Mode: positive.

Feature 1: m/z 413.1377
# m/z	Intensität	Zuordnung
84.0881	51
110.0997	27
111.0793	30
120.0686	63
127.0854	28
136.0628	999	C5H6N5+
137.0685	132
147.0035	36
161.0957	29
162.0418	613	C6H4N5O+
163.0410	63
200.1089	28
215.0228	31
222.0753	34
250.0742	29
268.1006	29
268.1259	30
274.8917	33
281.0957	90
282.1104	45
294.8288	27
325.2295	34
337.2070	39
338.9066	29
352.8628	41
368.8876	56
370.8757	80
371.8763	34
Call: Tentative: N6-Threonylcarbamoyladenosine (C15H20N6O8, [M+H]+), CC(O)C(NC(=O)Nc1ncnc2c1ncn2C1OC(CO)C(O)C1O)C(=O)O, or a close isomer. Compound class: Nucleosides, nucleotides, and analogues / Purine nucleosides. Eluted at 2.9 min.

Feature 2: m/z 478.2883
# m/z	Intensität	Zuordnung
93.0746	67
95.0887	152
98.9890	88
99.0717	47
109.1045	46
119.0900	106
121.1044	82
123.1193	57
125.0060	75
135.0989	37
135.1239	56
147.1199	78
149.1393	62
155.0103	40	C3H8O5P+
175.1464	44
179.1481	39
181.0255	38
184.0728	38
198.0500	47
216.0650	60
222.9362	43
263.1996	51	C17H27O2+
280.0978	37
297.8611	42
306.2784	226	C20H36NO+ (C3H9O6P lost)
307.2827	88
337.2739	999	C21H37O3+ (C2H8NO4P lost)
338.2774	219
Call: Fragments are those of a lysophosphatidylethanolamine. Mass fits LPE 18:2, C23H44NO7P, as [M+H]+. Eluted at 6.3 min.

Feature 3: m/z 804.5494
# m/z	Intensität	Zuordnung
104.1141	95
135.0099	95
146.9892	162
181.0868	61	C10H13O3+
183.0637	52
184.0743	999
185.0075	47
185.0781	148
476.2167	53	C25H35NO6P+
532.8709	59
618.6841	47
621.4907	80
633.4818	49	C35H70O7P+ (C11H9NO lost)
654.3547	51
748.8650	50
804.5432	106
Call: [M+H]+ of PC 38:7, C46H78NO8P (rule-based lipid annotation). Eluted at 7.2 min.

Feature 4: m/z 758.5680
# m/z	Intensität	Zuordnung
86.1063	66
123.0439	68	C7H7O2+
124.9984	75
166.0292	65
184.0475	73
184.0746	999
217.2068	51
226.9538	152
235.1352	50
237.1122	103	C13H17O4+
238.1432	49	C13H20NO3+
251.0928	58	C13H15O5+
251.1178	47
293.1314	52
309.1349	48
319.2256	77	C20H31O3+
369.1832	53
384.0501	53
394.2383	55
557.2828	65
688.5781	89
756.5446	73
Call: Level 3: PC 34:2 | C42H80NO8P | [M+H]+. Eluted at 12.3 min.

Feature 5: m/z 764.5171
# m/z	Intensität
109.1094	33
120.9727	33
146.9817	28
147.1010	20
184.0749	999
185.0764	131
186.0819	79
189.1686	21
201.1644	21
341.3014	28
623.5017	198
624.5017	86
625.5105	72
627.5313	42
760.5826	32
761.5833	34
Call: Ion formula C43H75NO8P+; adduct and structure open. Class: Glycerophospholipids. Eluted at 9.5 min.

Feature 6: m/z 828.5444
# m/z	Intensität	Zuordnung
86.1020	125
87.1036	25
146.9845	588	C4H4O4P+
164.9914	53	C2H7NaO5P+
184.0745	414
185.0786	41
314.2720	23
419.2479	28
441.2371	28
513.2458	50
514.2339	23
623.4986	147
624.4987	81
625.4999	22
643.4623	28
645.3781	25
645.4090	29
645.4830	999
646.4867	411
647.4905	132
648.5013	29
767.4428	21
769.4778	845	C43H71NaO8P+ (C3H9N lost)
770.4841	300
771.4875	116
772.4885	30
826.5364	21
828.5507	924	precursor
Call: Ion formula C46H80NNaO8P+; adduct and structure open. Class: Glycerophospholipids. Eluted at 8.8 min.

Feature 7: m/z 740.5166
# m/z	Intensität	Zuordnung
119.0876	168
121.1064	115
125.0002	95	C2H6O4P+
135.0050	829
184.0751	999
185.0751	146
186.0798	90
194.9951	103
195.1042	86
264.2642	115
269.2346	147
288.9238	110
295.1490	89	C23H19+
313.2740	312	C19H37O3+
337.2702	97
359.0272	105
362.2683	92	C22H36NO3+
367.2859	91	C22H39O4+
397.1807	88
439.2177	89
512.8469	104
597.4772	120
599.5027	672	C39H67O4+ (C2H8NO4P lost)
600.5081	323
601.5098	215
603.5267	101
738.5300	88
740.5171	92	precursor
Call: Ion formula C41H75NO8P+; adduct and structure open. Class: Glycerophospholipids. Eluted at 7.7 min.

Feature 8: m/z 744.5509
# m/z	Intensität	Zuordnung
120.9612	51
133.0905	51
143.0061	59
143.1144	51
147.1038	101	C10H13N+•
177.1223	60
184.0734	999
185.0783	147
190.1596	64	C13H20N+
191.1289	112	C9H19O4+
197.0785	91
211.0972	61	C11H15O4+
270.9773	71
353.1485	56
359.0238	83
365.1924	50
371.1973	53	C19H32O5P+
557.4931	56	C37H65O3+ (C4H14NO5P lost)
601.5280	187
602.5185	112	C38H68NO4+ (C3H11O4P lost)
602.5583	59
603.5164	54
605.5302	65	C35H74O5P+ (C6H5NO3 lost)
612.6890	52
744.5553	50	precursor
Call: Ion formula C41H79NO8P+; adduct and structure open. Class: Glycerophospholipids. Eluted at 9.3 min.

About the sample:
Species: Mus musculus
Instrument: maXis 4G
Material: esophagus
Extract: methanol-water (7:3)
Treatment: PLT bile acid gavage
Data set: Bile acids gavage experiment
Repository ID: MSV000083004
